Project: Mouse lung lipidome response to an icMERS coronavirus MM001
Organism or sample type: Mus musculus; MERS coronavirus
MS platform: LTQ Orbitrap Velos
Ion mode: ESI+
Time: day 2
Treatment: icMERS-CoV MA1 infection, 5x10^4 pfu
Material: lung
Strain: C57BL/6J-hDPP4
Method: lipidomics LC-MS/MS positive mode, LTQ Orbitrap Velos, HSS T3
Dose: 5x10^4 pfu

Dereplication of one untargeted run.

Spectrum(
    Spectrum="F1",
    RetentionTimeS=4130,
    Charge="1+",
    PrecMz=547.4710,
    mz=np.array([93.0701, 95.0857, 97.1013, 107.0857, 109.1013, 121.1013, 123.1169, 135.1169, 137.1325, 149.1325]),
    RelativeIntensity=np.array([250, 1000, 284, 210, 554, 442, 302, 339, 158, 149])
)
Ion C35H63O4+, likely [M+H-H2O]+ of C35H64O5; structure open.
Assigned peaks: 93.0701 C7H9+; 95.0857 C7H11+; 97.1013 C7H13+; 107.0857 C8H11+; 109.1013 C8H13+; 121.1013 C9H13+; 123.1169 C9H15+; 135.1169 C10H15+; 137.1325 C10H17+; 149.1325 C11H17+

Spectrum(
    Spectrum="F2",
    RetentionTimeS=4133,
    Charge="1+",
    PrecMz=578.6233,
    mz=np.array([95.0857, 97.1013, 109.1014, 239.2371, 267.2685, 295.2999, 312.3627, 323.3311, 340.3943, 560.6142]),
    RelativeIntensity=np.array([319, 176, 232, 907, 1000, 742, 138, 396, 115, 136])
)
The ion is C39H80NO+.
Assigned peaks: 95.0857 C7H11+; 97.1013 C7H13+; 109.1014 C8H13+; 239.2371 C16H31O+; 267.2685 C18H35O+; 295.2999 C20H39O+; 312.3627 C21H46N+; 323.3311 C22H43O+; 340.3943 C23H50N+; 560.6142 C39H78N+ (loss of H2O)

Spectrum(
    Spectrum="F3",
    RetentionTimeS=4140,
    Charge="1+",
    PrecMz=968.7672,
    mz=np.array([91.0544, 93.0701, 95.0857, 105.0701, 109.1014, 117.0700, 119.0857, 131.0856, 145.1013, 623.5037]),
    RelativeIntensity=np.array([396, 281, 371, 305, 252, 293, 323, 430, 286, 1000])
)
Lipid: TG 60:12 (C63H98O6, [M+NH4]+).
Assigned peaks: 91.0544 C7H7+; 93.0701 C7H9+; 95.0857 C7H11+; 105.0701 C8H9+; 109.1014 C8H13+; 117.0700 C9H9+; 119.0857 C9H11+; 131.0856 C10H11+; 145.1013 C11H13+; 623.5037 C41H67O4+

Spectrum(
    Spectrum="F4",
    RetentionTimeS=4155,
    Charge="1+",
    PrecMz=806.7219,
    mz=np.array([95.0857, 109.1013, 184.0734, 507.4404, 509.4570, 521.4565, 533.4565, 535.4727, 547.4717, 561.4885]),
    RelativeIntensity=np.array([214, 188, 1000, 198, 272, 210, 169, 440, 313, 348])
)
Level 3: TG 47:2 | C50H92O6 | [M+NH4]+.
Assigned peaks: 95.0857 C7H11+; 109.1013 C8H13+; 507.4404 C32H59O4+; 509.4570 C32H61O4+; 521.4565 C33H61O4+; 533.4565 C34H61O4+; 535.4727 C34H63O4+; 547.4717 C35H63O4+; 561.4885 C36H65O4+

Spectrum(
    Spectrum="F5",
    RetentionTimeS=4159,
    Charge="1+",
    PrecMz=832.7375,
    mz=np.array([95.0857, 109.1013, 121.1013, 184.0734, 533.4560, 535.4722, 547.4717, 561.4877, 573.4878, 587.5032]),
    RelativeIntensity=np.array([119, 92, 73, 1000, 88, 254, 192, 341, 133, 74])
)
[M+NH4]+ of TG 49:3, C52H94O6 (rule-based lipid annotation).
Assigned peaks: 95.0857 C7H11+; 109.1013 C8H13+; 121.1013 C9H13+; 533.4560 C34H61O4+; 535.4722 C34H63O4+; 547.4717 C35H63O4+; 561.4877 C36H65O4+; 573.4878 C37H65O4+; 587.5032 C38H67O4+
